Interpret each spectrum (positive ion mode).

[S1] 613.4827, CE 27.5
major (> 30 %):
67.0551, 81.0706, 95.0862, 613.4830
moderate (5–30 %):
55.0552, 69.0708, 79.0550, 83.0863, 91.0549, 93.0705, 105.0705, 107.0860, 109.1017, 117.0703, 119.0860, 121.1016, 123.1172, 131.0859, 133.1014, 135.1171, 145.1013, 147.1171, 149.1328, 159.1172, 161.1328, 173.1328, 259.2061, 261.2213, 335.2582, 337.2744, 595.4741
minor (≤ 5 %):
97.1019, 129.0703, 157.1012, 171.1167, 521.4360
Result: Likely formula C39H64O5 ([M+H]+, ion C39H65O5+). Likely class: Glycerolipids. Estimated probability 0.98.
Assigned peaks: 613.4830 C39H65O5+ (precursor); 595.4741 C39H63O4+; 521.4360 C36H57O2+; 337.2744 C21H37O3+; 335.2582 C21H35O3+; 261.2213 C18H29O+; 259.2061 C18H27O+; 173.1328 C13H17+; 171.1167 C13H15+; 161.1328 C12H17+; 159.1172 C12H15+; 157.1012 C12H13+; 149.1328 C11H17+; 147.1171 C11H15+; 145.1013 C11H13+; 135.1171 C10H15+; 133.1014 C10H13+; 131.0859 C10H11+; 129.0703 C10H9+; 123.1172 C9H15+; 121.1016 C9H13+; 119.0860 C9H11+; 117.0703 C9H9+; 109.1017 C8H13+; 107.0860 C8H11+; 105.0705 C8H9+; 97.1019 C7H13+; 95.0862 C7H11+; 93.0705 C7H9+; 91.0549 C7H7+; 83.0863 C6H11+; 81.0706 C6H9+; 79.0550 C6H7+; 69.0708 C5H9+; 67.0551 C5H7+; 55.0552 C4H7+

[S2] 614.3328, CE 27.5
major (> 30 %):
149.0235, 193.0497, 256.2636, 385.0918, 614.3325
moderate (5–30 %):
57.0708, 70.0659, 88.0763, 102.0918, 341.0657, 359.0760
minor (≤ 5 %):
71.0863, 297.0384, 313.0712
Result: Level 4: C34H48NO9+.
Assigned peaks: 614.3325 C34H48NO9+ (precursor); 385.0918 C20H17O8+; 359.0760 C18H15O8+; 341.0657 C18H13O7+; 313.0712 C17H13O6+; 256.2636 C16H34NO+; 193.0497 C10H9O4+; 149.0235 C8H5O3+; 102.0918 C5H12NO+; 88.0763 C4H10NO+; 71.0863 C5H11+; 70.0659 C4H8N+; 57.0708 C4H9+

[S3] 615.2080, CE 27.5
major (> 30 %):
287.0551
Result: Composition C31H35O13+; not identified further. Likely class: Flavonoids. Estimated probability 0.98.
Assigned peaks: 287.0551 C15H11O6+

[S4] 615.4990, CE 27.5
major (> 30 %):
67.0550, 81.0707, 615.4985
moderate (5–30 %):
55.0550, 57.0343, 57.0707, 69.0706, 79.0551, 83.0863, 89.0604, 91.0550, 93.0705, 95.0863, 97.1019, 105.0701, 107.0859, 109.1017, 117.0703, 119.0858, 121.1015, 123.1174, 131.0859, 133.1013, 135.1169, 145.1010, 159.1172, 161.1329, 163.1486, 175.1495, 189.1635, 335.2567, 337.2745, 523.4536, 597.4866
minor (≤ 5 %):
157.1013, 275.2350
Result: Likely formula C39H66O5 ([M+H]+, ion C39H67O5+). Likely class: Glycerolipids. Estimated probability 0.93.
Assigned peaks: 615.4985 C39H67O5+ (precursor); 523.4536 C36H59O2+; 337.2745 C21H37O3+; 189.1635 C14H21+; 175.1495 C13H19+; 163.1486 C12H19+; 161.1329 C12H17+; 159.1172 C12H15+; 157.1013 C12H13+; 145.1010 C11H13+; 135.1169 C10H15+; 133.1013 C10H13+; 131.0859 C10H11+; 123.1174 C9H15+; 121.1015 C9H13+; 119.0858 C9H11+; 117.0703 C9H9+; 109.1017 C8H13+; 107.0859 C8H11+; 105.0701 C8H9+; 97.1019 C7H13+; 95.0863 C7H11+; 93.0705 C7H9+; 91.0550 C7H7+; 83.0863 C6H11+; 81.0707 C6H9+; 79.0551 C6H7+; 69.0706 C5H9+; 67.0550 C5H7+; 57.0707 C4H9+; 57.0343 C3H5O+; 55.0550 C4H7+

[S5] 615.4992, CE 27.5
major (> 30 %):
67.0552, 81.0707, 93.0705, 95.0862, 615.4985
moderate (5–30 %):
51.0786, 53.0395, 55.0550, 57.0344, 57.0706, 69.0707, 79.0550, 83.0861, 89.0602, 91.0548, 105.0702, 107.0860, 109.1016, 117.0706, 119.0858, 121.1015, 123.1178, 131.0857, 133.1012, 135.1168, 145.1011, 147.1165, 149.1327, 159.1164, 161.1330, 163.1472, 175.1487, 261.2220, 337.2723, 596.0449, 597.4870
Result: Likely formula C39H66O5 ([M+H]+, ion C39H67O5+). Likely class: Glycerolipids. Estimated probability 0.93.
Assigned peaks: 615.4985 C39H67O5+ (precursor); 261.2220 C18H29O+; 175.1487 C13H19+; 161.1330 C12H17+; 159.1164 C12H15+; 149.1327 C11H17+; 147.1165 C11H15+; 145.1011 C11H13+; 135.1168 C10H15+; 133.1012 C10H13+; 131.0857 C10H11+; 123.1178 C9H15+; 121.1015 C9H13+; 119.0858 C9H11+; 117.0706 C9H9+; 109.1016 C8H13+; 107.0860 C8H11+; 105.0702 C8H9+; 95.0862 C7H11+; 93.0705 C7H9+; 91.0548 C7H7+; 83.0861 C6H11+; 81.0707 C6H9+; 79.0550 C6H7+; 69.0707 C5H9+; 67.0552 C5H7+; 57.0706 C4H9+; 57.0344 C3H5O+; 55.0550 C4H7+; 53.0395 C4H5+

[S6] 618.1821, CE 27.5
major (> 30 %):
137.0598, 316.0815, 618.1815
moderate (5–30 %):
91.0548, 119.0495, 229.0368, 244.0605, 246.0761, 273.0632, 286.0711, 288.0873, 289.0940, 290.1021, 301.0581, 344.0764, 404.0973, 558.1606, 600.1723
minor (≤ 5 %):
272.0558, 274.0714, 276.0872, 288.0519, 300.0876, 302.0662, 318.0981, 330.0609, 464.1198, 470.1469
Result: Level 4: C29H32NO14+.
Assigned peaks: 618.1815 C29H32NO14+ (precursor); 600.1723 C29H30NO13+; 558.1606 C27H28NO12+; 470.1469 C24H24NO9+; 464.1198 C21H22NO11+; 404.0973 C19H18NO9+; 344.0764 C17H14NO7+; 330.0609 C16H12NO7+; 318.0981 C16H16NO6+; 316.0815 C16H14NO6+; 302.0662 C15H12NO6+; 301.0581 C15H11NO6+•; 300.0876 C16H14NO5+; 290.1021 C15H16NO5+; 288.0873 C15H14NO5+; 288.0519 C14H10NO6+; 286.0711 C15H12NO5+; 276.0872 C14H14NO5+; 274.0714 C14H12NO5+; 273.0632 C14H11NO5+•; 272.0558 C14H10NO5+; 246.0761 C13H12NO4+; 244.0605 C13H10NO4+; 137.0598 C8H9O2+; 119.0495 C8H7O+; 91.0548 C7H7+

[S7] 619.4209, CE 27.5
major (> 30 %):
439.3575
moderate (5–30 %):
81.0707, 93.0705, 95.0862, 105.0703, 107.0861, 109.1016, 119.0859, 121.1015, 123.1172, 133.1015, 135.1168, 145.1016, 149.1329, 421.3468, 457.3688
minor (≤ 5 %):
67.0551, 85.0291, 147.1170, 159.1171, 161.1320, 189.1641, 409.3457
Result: Likely formula C36H58O8 ([M+H]+, ion C36H59O8+). Estimated probability 0.96.
Assigned peaks: 457.3688 C30H49O3+; 439.3575 C30H47O2+; 421.3468 C30H45O+; 189.1641 C14H21+; 161.1320 C12H17+; 159.1171 C12H15+; 149.1329 C11H17+; 147.1170 C11H15+; 145.1016 C11H13+; 135.1168 C10H15+; 133.1015 C10H13+; 123.1172 C9H15+; 121.1015 C9H13+; 119.0859 C9H11+; 109.1016 C8H13+; 107.0861 C8H11+; 105.0703 C8H9+; 95.0862 C7H11+; 93.0705 C7H9+; 85.0291 C4H5O2+; 81.0707 C6H9+; 67.0551 C5H7+

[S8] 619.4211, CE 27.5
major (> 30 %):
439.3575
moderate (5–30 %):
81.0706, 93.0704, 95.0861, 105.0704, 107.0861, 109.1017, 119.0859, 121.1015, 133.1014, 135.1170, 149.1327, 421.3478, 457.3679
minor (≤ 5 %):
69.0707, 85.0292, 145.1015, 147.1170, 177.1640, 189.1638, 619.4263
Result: Likely formula C36H58O8 ([M+H]+, ion C36H59O8+). Estimated probability 0.96.
Assigned peaks: 619.4263 C36H59O8+ (precursor); 457.3679 C30H49O3+; 439.3575 C30H47O2+; 421.3478 C30H45O+; 189.1638 C14H21+; 177.1640 C13H21+; 149.1327 C11H17+; 147.1170 C11H15+; 145.1015 C11H13+; 135.1170 C10H15+; 133.1014 C10H13+; 121.1015 C9H13+; 119.0859 C9H11+; 109.1017 C8H13+; 107.0861 C8H11+; 105.0704 C8H9+; 95.0861 C7H11+; 93.0704 C7H9+; 85.0292 C4H5O2+; 81.0706 C6H9+; 69.0707 C5H9+

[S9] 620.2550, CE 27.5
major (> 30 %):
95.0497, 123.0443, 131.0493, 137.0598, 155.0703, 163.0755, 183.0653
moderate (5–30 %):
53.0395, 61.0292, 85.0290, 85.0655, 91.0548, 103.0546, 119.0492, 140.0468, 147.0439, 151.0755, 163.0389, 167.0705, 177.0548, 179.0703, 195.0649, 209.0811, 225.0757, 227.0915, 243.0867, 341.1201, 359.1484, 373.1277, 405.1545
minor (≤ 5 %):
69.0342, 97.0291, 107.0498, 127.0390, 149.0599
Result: Likely formula C27H38O15 ([M+NH4]+, ion C27H42NO15+). Estimated probability 0.96.
Assigned peaks: 243.0867 C11H15O6+; 227.0915 C11H15O5+; 225.0757 C11H13O5+; 209.0811 C11H13O4+; 195.0649 C10H11O4+; 183.0653 C9H11O4+; 179.0703 C10H11O3+; 177.0548 C10H9O3+; 167.0705 C9H11O3+; 163.0755 C10H11O2+; 163.0389 C9H7O3+; 155.0703 C8H11O3+; 151.0755 C9H11O2+; 149.0599 C9H9O2+; 147.0439 C9H7O2+; 140.0468 C7H8O3+•; 137.0598 C8H9O2+; 131.0493 C9H7O+; 127.0390 C6H7O3+; 123.0443 C7H7O2+; 119.0492 C8H7O+; 107.0498 C7H7O+; 103.0546 C8H7+; 97.0291 C5H5O2+; 95.0497 C6H7O+; 91.0548 C7H7+; 85.0655 C5H9O+; 85.0290 C4H5O2+; 69.0342 C4H5O+; 61.0292 C2H5O2+; 53.0395 C4H5+
Chance of each structure for C27H38O15 [M+NH4]+: COc1cc(C(O)C(CO)Oc2c(OC)cc(C(O)C(O)CO)cc2OC)ccc1OC1OC(CO)C(O)C(O)C1O (in silico): 9%; COc1cc(C(OC2OC(CO)C(O)C(O)C2O)C(CO)Oc2c(OC)cc(C(O)C(O)CO)cc2OC)ccc1O (in silico): 5%; not listed: 86%

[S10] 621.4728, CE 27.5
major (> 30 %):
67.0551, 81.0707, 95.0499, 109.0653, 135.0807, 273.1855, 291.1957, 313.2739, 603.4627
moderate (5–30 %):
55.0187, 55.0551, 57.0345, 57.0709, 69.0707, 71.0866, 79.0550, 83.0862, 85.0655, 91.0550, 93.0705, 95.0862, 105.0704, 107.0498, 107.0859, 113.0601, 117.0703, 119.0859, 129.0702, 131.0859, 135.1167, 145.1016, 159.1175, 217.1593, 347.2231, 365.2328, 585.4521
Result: Composition C37H65O7+; not identified further. Estimated probability 0.93.
Assigned peaks: 603.4627 C37H63O6+; 585.4521 C37H61O5+; 365.2328 C21H33O5+; 347.2231 C21H31O4+; 313.2739 C19H37O3+; 291.1957 C18H27O3+; 273.1855 C18H25O2+; 217.1593 C15H21O+; 159.1175 C12H15+; 145.1016 C11H13+; 135.1167 C10H15+; 135.0807 C9H11O+; 131.0859 C10H11+; 129.0702 C10H9+; 119.0859 C9H11+; 117.0703 C9H9+; 113.0601 C6H9O2+; 109.0653 C7H9O+; 107.0859 C8H11+; 107.0498 C7H7O+; 105.0704 C8H9+; 95.0862 C7H11+; 95.0499 C6H7O+; 93.0705 C7H9+; 91.0550 C7H7+; 85.0655 C5H9O+; 83.0862 C6H11+; 81.0707 C6H9+; 79.0550 C6H7+; 71.0866 C5H11+; 69.0707 C5H9+; 67.0551 C5H7+; 57.0709 C4H9+; 57.0345 C3H5O+; 55.0551 C4H7+; 55.0187 C3H3O+

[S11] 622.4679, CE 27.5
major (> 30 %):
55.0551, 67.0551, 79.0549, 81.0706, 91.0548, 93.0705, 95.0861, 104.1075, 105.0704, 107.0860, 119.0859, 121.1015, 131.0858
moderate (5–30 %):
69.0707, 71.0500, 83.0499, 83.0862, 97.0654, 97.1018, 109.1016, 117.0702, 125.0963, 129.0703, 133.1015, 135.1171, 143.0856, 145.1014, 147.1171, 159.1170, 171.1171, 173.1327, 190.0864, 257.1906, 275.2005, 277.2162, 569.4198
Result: Composition C36H64NO7+; not identified further. Estimated probability 0.99.
Assigned peaks: 569.4198 C36H57O5+; 277.2162 C18H29O2+; 275.2005 C18H27O2+; 257.1906 C18H25O+; 190.0864 C11H12NO2+; 173.1327 C13H17+; 171.1171 C13H15+; 159.1170 C12H15+; 147.1171 C11H15+; 145.1014 C11H13+; 143.0856 C11H11+; 135.1171 C10H15+; 133.1015 C10H13+; 131.0858 C10H11+; 129.0703 C10H9+; 125.0963 C8H13O+; 121.1015 C9H13+; 119.0859 C9H11+; 117.0702 C9H9+; 109.1016 C8H13+; 107.0860 C8H11+; 105.0704 C8H9+; 97.1018 C7H13+; 97.0654 C6H9O+; 95.0861 C7H11+; 93.0705 C7H9+; 91.0548 C7H7+; 83.0862 C6H11+; 83.0499 C5H7O+; 81.0706 C6H9+; 79.0549 C6H7+; 71.0500 C4H7O+; 69.0707 C5H9+; 67.0551 C5H7+; 55.0551 C4H7+

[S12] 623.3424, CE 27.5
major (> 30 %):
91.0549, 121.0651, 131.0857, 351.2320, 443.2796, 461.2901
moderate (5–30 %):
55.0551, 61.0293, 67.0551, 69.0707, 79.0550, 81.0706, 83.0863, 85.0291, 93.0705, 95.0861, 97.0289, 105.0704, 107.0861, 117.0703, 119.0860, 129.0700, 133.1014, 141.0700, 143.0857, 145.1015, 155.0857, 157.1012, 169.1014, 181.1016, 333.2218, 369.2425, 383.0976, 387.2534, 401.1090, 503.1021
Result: Composition C33H51O11+; not identified further. Estimated probability 0.99.
Assigned peaks: 461.2901 C27H41O6+; 443.2796 C27H39O5+; 401.1090 C17H21O11+; 387.2534 C24H35O4+; 383.0976 C17H19O10+; 369.2425 C24H33O3+; 351.2320 C24H31O2+; 333.2218 C24H29O+; 181.1016 C14H13+; 169.1014 C13H13+; 157.1012 C12H13+; 155.0857 C12H11+; 145.1015 C11H13+; 143.0857 C11H11+; 141.0700 C11H9+; 133.1014 C10H13+; 131.0857 C10H11+; 129.0700 C10H9+; 121.0651 C8H9O+; 119.0860 C9H11+; 117.0703 C9H9+; 107.0861 C8H11+; 105.0704 C8H9+; 97.0289 C5H5O2+; 95.0861 C7H11+; 93.0705 C7H9+; 91.0549 C7H7+; 85.0291 C4H5O2+; 83.0863 C6H11+; 81.0706 C6H9+; 79.0550 C6H7+; 69.0707 C5H9+; 67.0551 C5H7+; 61.0293 C2H5O2+; 55.0551 C4H7+

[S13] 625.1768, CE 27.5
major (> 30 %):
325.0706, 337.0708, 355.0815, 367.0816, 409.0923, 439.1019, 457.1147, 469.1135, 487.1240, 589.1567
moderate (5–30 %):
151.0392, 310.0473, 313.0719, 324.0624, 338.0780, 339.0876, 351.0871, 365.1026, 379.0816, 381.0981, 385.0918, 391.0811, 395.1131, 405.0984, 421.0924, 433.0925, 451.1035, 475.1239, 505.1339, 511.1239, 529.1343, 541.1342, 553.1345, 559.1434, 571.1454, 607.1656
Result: Composition C28H33O16+; not identified further. Estimated probability 1.00.
Assigned peaks: 607.1656 C28H31O15+; 589.1567 C28H29O14+; 571.1454 C28H27O13+; 553.1345 C28H25O12+; 541.1342 C27H25O12+; 529.1343 C26H25O12+; 511.1239 C26H23O11+; 505.1339 C24H25O12+; 487.1240 C24H23O11+; 475.1239 C23H23O11+; 457.1147 C23H21O10+; 395.1131 C22H19O7+; 385.0918 C20H17O8+; 381.0981 C21H17O7+; 367.0816 C20H15O7+; 365.1026 C21H17O6+; 355.0815 C19H15O7+; 351.0871 C20H15O6+; 339.0876 C19H15O6+; 337.0708 C19H13O6+; 325.0706 C18H13O6+; 313.0719 C17H13O6+; 310.0473 C17H10O6+•; 151.0392 C8H7O3+

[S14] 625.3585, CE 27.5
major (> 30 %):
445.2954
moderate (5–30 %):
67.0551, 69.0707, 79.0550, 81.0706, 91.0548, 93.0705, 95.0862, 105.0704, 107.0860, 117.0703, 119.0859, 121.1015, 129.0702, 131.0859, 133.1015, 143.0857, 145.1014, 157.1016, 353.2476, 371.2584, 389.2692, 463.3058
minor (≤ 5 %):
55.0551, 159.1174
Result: Composition C33H53O11+; not identified further. Estimated probability 0.99.
Assigned peaks: 463.3058 C27H43O6+; 445.2954 C27H41O5+; 389.2692 C24H37O4+; 371.2584 C24H35O3+; 353.2476 C24H33O2+; 159.1174 C12H15+; 157.1016 C12H13+; 145.1014 C11H13+; 143.0857 C11H11+; 133.1015 C10H13+; 131.0859 C10H11+; 129.0702 C10H9+; 121.1015 C9H13+; 119.0859 C9H11+; 117.0703 C9H9+; 107.0860 C8H11+; 105.0704 C8H9+; 95.0862 C7H11+; 93.0705 C7H9+; 91.0548 C7H7+; 81.0706 C6H9+; 79.0550 C6H7+; 69.0707 C5H9+; 67.0551 C5H7+; 55.0551 C4H7+

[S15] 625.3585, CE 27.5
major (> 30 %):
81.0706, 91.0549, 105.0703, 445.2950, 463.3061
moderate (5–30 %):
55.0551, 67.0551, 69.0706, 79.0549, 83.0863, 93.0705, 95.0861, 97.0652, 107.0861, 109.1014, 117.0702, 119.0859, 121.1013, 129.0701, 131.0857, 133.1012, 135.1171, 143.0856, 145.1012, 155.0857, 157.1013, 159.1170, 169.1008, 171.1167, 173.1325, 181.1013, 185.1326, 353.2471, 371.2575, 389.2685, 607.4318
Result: Composition C33H53O11+; not identified further. Estimated probability 0.99.
Assigned peaks: 463.3061 C27H43O6+; 445.2950 C27H41O5+; 389.2685 C24H37O4+; 185.1326 C14H17+; 181.1013 C14H13+; 173.1325 C13H17+; 171.1167 C13H15+; 169.1008 C13H13+; 159.1170 C12H15+; 157.1013 C12H13+; 155.0857 C12H11+; 145.1012 C11H13+; 143.0856 C11H11+; 135.1171 C10H15+; 133.1012 C10H13+; 131.0857 C10H11+; 129.0701 C10H9+; 121.1013 C9H13+; 119.0859 C9H11+; 117.0702 C9H9+; 109.1014 C8H13+; 107.0861 C8H11+; 105.0703 C8H9+; 97.0652 C6H9O+; 95.0861 C7H11+; 93.0705 C7H9+; 91.0549 C7H7+; 83.0863 C6H11+; 81.0706 C6H9+; 79.0549 C6H7+; 69.0706 C5H9+; 67.0551 C5H7+; 55.0551 C4H7+

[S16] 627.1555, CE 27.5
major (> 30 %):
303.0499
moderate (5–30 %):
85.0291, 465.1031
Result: [M+H]+, C27H30O17, O=c1c(OC2OC(CO)C(O)C(O)C2OC2OC(CO)C(O)C(O)C2O)c(-c2ccc(O)c(O)c2)oc2cc(O)cc(O)c12, Quercetin 3-O-sophoroside [level 2] The spectrum does not separate it from Quercetin 3-gentiobioside (O=c1c(OC2OC(COC3OC(CO)C(O)C(O)C3O)C(O)C(O)C2O)c(-c2ccc(O)c(O)c2)oc2cc(O)cc(O)c12). (Phenylpropanoids and polyketides > Flavonoids).
Assigned peaks: 303.0499 C15H11O7+; 85.0291 C4H5O2+

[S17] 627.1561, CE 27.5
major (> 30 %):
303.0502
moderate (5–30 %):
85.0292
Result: [M+H]+, C27H30O17, O=c1c(OC2OC(CO)C(O)C(O)C2OC2OC(CO)C(O)C(O)C2O)c(-c2ccc(O)c(O)c2)oc2cc(O)cc(O)c12, Quercetin 3-O-sophoroside [level 2] Ambiguous: O=c1c(OC2OC(CO)C(OC3OC(CO)C(O)C(O)C3O)C(O)C2O)c(-c2ccc(O)c(O)c2)oc2cc(O)cc(O)c12 fits too. Compound class: Phenylpropanoids and polyketides > Flavonoids.
Assigned peaks: 303.0502 C15H11O7+; 85.0292 C4H5O2+

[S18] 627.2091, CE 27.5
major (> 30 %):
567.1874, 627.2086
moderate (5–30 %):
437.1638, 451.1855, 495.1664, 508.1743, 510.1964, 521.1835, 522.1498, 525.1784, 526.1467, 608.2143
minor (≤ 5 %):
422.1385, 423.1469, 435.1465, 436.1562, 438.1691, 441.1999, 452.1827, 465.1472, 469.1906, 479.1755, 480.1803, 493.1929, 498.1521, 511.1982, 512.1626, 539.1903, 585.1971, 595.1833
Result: Not annotated.

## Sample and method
Source given for the study: Osmanthus fragrans
MS platform: Q Exactive
Study: Reference metabolome of Osmanthus fragrans, several tissues, redundant spectra removed
